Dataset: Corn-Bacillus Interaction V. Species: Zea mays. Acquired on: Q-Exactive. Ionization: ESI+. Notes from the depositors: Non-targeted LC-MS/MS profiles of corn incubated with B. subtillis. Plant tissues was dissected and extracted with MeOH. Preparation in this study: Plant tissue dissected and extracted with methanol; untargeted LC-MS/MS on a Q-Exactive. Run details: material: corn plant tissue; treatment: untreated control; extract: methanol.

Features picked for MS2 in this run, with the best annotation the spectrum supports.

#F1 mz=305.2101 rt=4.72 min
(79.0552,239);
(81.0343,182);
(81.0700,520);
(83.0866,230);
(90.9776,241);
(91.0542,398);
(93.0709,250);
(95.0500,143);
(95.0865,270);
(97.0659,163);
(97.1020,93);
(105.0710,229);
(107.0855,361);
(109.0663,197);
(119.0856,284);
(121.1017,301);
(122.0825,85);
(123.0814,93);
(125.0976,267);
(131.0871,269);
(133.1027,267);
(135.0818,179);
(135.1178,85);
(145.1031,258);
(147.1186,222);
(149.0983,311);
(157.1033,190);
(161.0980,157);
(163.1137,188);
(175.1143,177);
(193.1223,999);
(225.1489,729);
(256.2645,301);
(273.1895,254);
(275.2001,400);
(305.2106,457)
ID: Ion formula C19H29O3+; adduct and structure open.
Peak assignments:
- 305.2106 C19H29O3+ (precursor)
- 275.2001 C18H27O2+ (CH2O lost)
- 225.1489 C13H21O3+ (C6H8 lost)
- 193.1223 C12H17O2+ (C7H12O lost)
- 135.1178 C10H15+ (C9H14O3 lost)
- 123.0814 C8H11O+ (C11H18O2 lost)
- 121.1017 C9H13+ (C10H16O3 lost)
- 119.0856 C9H11+ (C10H18O3 lost)
- 107.0855 C8H11+ (C11H18O3 lost)
- 97.1020 C7H13+
- 95.0865 C7H11+
- 95.0500 C6H7O+
- 93.0709 C7H9+
- 91.0542 C7H7+
- 83.0866 C6H11+
- 81.0700 C6H9+
- 81.0343 C5H5O+
- 79.0552 C6H7+

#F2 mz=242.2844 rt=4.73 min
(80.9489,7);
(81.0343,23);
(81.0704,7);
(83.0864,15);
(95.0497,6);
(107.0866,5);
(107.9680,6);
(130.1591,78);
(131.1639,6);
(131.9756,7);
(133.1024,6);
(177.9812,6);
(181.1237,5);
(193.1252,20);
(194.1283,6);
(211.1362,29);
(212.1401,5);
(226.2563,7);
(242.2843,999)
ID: Ion formula C16H36N+; adduct and structure open. Likely class: Organonitrogen compounds.
Peak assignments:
- 242.2843 C16H36N+ (precursor)
- 130.1591 C8H20N+ (C8H16 lost)
- 83.0864 C6H11+ (C10H25N lost)

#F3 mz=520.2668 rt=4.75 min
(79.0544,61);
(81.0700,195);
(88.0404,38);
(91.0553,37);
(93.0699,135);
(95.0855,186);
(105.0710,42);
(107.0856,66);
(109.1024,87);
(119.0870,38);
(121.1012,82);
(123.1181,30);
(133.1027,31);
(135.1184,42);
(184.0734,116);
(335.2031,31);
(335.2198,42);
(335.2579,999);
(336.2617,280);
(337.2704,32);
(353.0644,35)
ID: Likely formula C24H42NO9P ([M+H]+, ion C24H43NO9P+).
Peak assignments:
- 335.2579 C21H35O3+ (C3H8NO6P lost)
- 335.2198 C20H31O4+ (C4H12NO5P lost)
- 184.0734 C5H15NO4P+
- 121.1012 C9H13+
- 107.0856 C8H11+
- 95.0855 C7H11+
- 93.0699 C7H9+
- 81.0700 C6H9+
- 79.0544 C6H7+

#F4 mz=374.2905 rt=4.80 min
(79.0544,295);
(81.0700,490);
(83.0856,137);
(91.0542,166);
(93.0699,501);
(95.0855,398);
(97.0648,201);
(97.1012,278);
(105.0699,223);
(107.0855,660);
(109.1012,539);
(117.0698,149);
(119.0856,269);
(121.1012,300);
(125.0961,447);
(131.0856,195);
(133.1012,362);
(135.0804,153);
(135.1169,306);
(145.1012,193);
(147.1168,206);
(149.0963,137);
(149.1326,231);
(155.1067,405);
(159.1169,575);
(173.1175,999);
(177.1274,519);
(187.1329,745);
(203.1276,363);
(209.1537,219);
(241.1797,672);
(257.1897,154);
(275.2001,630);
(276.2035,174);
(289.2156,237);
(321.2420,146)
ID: Likely formula C20H36O5 ([M+NH4]+, ion C20H40NO5+).
Peak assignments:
- 321.2420 C20H33O3+ (2 H2O + NH3 lost)
- 289.2156 C19H29O2+ (CH11NO3 lost)
- 275.2001 C18H27O2+ (C2H13NO3 lost)
- 257.1897 C18H25O+ (C2H15NO4 lost)
- 241.1797 C14H25O3+ (C6H15NO2 lost)
- 203.1276 C10H19O4+ (C10H21NO lost)
- 187.1329 C10H19O3+ (C10H21NO2 lost)
- 177.1274 C12H17O+ (C8H23NO4 lost)
- 173.1175 C9H17O3+
- 159.1169 C12H15+
- 155.1067 C9H15O2+
- 149.1326 C11H17+
- 149.0963 C10H13O+
- 147.1168 C11H15+
- 145.1012 C11H13+
- 135.1169 C10H15+
- 135.0804 C9H11O+
- 133.1012 C10H13+
- 131.0856 C10H11+
- 125.0961 C8H13O+
- 121.1012 C9H13+
- 119.0856 C9H11+
- 117.0698 C9H9+
- 109.1012 C8H13+
- 107.0855 C8H11+
- 105.0699 C8H9+
- 97.1012 C7H13+
- 97.0648 C6H9O+
- 95.0855 C7H11+
- 93.0699 C7H9+
- 91.0542 C7H7+
- 83.0856 C6H11+
- 81.0700 C6H9+
- 79.0544 C6H7+

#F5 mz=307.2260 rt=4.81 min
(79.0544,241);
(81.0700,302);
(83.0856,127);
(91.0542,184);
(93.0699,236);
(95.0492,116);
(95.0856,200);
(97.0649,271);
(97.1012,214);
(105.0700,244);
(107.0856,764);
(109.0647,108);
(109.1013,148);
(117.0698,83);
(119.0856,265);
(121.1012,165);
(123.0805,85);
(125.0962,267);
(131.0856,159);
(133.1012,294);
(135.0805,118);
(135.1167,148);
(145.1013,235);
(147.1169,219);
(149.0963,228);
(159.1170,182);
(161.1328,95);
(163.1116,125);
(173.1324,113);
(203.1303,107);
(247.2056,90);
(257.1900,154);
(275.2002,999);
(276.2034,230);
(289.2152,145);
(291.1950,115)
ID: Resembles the [M+H-2H2O]+ spectrum of FA 18:2;O3 (m/z 293.2111); the precursor differs by +CH2. That gives C19H31O3+. Most simply one more CH2 (methylated form or homolog), position undetermined. The formula is firmer than the structure.
Peak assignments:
- 289.2152 C19H29O2+ (H2O lost)
- 275.2002 C18H27O2+ (CH4O lost)
- 257.1900 C18H25O+ (CH6O2 lost)
- 247.2056 C17H27O+ (C2H4O2 lost)
- 173.1324 C13H17+ (C6H14O3 lost)
- 163.1116 C11H15O+ (C8H16O2 lost)
- 161.1328 C12H17+ (C7H14O3 lost)
- 159.1170 C12H15+ (C7H16O3 lost)
- 149.0963 C10H13O+ (C9H18O2 lost)
- 147.1169 C11H15+ (C8H16O3 lost)
- 145.1013 C11H13+ (C8H18O3 lost)
- 135.1167 C10H15+ (C9H16O3 lost)
- 135.0805 C9H11O+ (C10H20O2 lost)
- 133.1012 C10H13+ (C9H18O3 lost)
- 131.0856 C10H11+ (C9H20O3 lost)
- 125.0962 C8H13O+ (C11H18O2 lost)
- 123.0805 C8H11O+ (C11H20O2 lost)
- 121.1012 C9H13+ (C10H18O3 lost)
- 119.0856 C9H11+ (C10H20O3 lost)
- 117.0698 C9H9+ (C10H22O3 lost)
- 109.1013 C8H13+ (C11H18O3 lost)
- 109.0647 C7H9O+ (C12H22O2 lost)
- 107.0856 C8H11+
- 105.0700 C8H9+
- 97.1012 C7H13+
- 97.0649 C6H9O+
- 95.0856 C7H11+
- 95.0492 C6H7O+
- 93.0699 C7H9+
- 91.0542 C7H7+
- 83.0856 C6H11+
- 81.0700 C6H9+
- 79.0544 C6H7+

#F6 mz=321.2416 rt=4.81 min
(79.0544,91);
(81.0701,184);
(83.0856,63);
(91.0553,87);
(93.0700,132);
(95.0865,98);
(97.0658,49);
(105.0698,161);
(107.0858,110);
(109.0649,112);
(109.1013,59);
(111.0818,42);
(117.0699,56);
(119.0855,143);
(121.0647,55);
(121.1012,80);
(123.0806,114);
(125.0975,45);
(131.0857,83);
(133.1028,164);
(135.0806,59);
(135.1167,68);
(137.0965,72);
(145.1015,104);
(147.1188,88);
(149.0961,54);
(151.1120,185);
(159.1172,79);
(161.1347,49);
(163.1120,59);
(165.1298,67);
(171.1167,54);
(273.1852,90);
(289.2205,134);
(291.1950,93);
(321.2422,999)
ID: Ion formula C20H33O3+; adduct and structure open.
Peak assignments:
- 321.2422 C20H33O3+ (precursor)
- 291.1950 C18H27O3+ (C2H6 lost)
- 273.1852 C18H25O2+ (C2H8O lost)
- 171.1167 C13H15+ (C7H18O3 lost)
- 163.1120 C11H15O+ (C9H18O2 lost)
- 159.1172 C12H15+ (C8H18O3 lost)
- 151.1120 C10H15O+ (C10H18O2 lost)
- 149.0961 C10H13O+ (C10H20O2 lost)
- 145.1015 C11H13+ (C9H20O3 lost)
- 137.0965 C9H13O+ (C11H20O2 lost)
- 135.1167 C10H15+ (C10H18O3 lost)
- 135.0806 C9H11O+ (C11H22O2 lost)
- 131.0857 C10H11+ (C10H22O3 lost)
- 123.0806 C8H11O+ (C12H22O2 lost)
- 121.1012 C9H13+
- 121.0647 C8H9O+
- 119.0855 C9H11+
- 117.0699 C9H9+
- 109.1013 C8H13+
- 109.0649 C7H9O+
- 107.0858 C8H11+
- 105.0698 C8H9+
- 97.0658 C6H9O+
- 95.0865 C7H11+
- 93.0700 C7H9+
- 91.0553 C7H7+
- 83.0856 C6H11+
- 81.0701 C6H9+
- 79.0544 C6H7+

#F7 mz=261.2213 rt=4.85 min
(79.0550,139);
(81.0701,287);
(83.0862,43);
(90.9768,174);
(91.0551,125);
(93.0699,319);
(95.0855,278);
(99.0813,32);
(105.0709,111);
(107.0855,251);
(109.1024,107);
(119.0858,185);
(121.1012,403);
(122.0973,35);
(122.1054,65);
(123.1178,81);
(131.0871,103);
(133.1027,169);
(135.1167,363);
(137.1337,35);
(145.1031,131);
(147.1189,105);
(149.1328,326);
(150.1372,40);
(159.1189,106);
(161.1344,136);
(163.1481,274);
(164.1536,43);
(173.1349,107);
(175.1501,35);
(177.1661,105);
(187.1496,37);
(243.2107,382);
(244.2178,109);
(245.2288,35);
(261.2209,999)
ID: Ion formula C18H29O+; adduct and structure open. Likely class: Fatty Acyls.
Peak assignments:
- 261.2209 C18H29O+ (precursor)
- 244.2178 C18H28+•
- 243.2107 C18H27+ (H2O lost)
- 163.1481 C12H19+ (C6H10O lost)
- 149.1328 C11H17+ (C7H12O lost)
- 135.1167 C10H15+ (C8H14O lost)
- 123.1178 C9H15+ (C9H14O lost)
- 121.1012 C9H13+ (C9H16O lost)
- 119.0858 C9H11+ (C9H18O lost)
- 107.0855 C8H11+ (C10H18O lost)
- 105.0709 C8H9+ (C10H20O lost)
- 99.0813 C6H11O+ (C12H18 lost)
- 95.0855 C7H11+ (C11H18O lost)
- 93.0699 C7H9+ (C11H20O lost)
- 91.0551 C7H7+ (C11H22O lost)
- 83.0862 C6H11+ (C12H18O lost)
- 81.0701 C6H9+ (C12H20O lost)
- 79.0550 C6H7+ (C12H22O lost)

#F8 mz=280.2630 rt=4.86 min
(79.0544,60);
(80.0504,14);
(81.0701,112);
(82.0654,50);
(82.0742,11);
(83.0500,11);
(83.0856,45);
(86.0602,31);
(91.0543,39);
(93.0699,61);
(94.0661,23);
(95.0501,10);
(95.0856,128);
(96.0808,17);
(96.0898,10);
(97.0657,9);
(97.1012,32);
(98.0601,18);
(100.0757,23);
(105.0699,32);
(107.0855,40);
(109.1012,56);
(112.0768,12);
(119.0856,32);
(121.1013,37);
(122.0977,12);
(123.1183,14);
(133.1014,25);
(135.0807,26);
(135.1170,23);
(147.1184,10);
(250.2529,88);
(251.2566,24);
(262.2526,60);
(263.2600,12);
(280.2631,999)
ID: Ion formula C18H34NO+; adduct and structure open.
Peak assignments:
- 280.2631 C18H34NO+ (precursor)
- 262.2526 C18H32N+ (H2O lost)
- 250.2529 C17H32N+ (CH2O lost)
- 135.1170 C10H15+ (C8H19NO lost)
- 135.0807 C9H11O+ (C9H23N lost)
- 133.1014 C10H13+ (C8H21NO lost)
- 121.1013 C9H13+ (C9H21NO lost)
- 119.0856 C9H11+ (C9H23NO lost)
- 112.0768 C6H10NO+ (C12H24 lost)
- 109.1012 C8H13+ (C10H21NO lost)
- 107.0855 C8H11+ (C10H23NO lost)
- 105.0699 C8H9+ (C10H25NO lost)
- 100.0757 C5H10NO+ (C13H24 lost)
- 98.0601 C5H8NO+ (C13H26 lost)
- 97.1012 C7H13+ (C11H21NO lost)
- 97.0657 C6H9O+ (C12H25N lost)
- 96.0808 C6H10N+ (C12H24O lost)
- 95.0856 C7H11+ (C11H23NO lost)
- 95.0501 C6H7O+ (C12H27N lost)
- 94.0661 C6H8N+ (C12H26O lost)
- 93.0699 C7H9+ (C11H25NO lost)
- 91.0543 C7H7+ (C11H27NO lost)
- 86.0602 C4H8NO+ (C14H26 lost)
- 83.0856 C6H11+ (C12H23NO lost)
- 83.0500 C5H7O+ (C13H27N lost)
- 82.0654 C5H8N+ (C13H26O lost)
- 81.0701 C6H9+ (C12H25NO lost)
- 80.0504 C5H6N+
- 79.0544 C6H7+
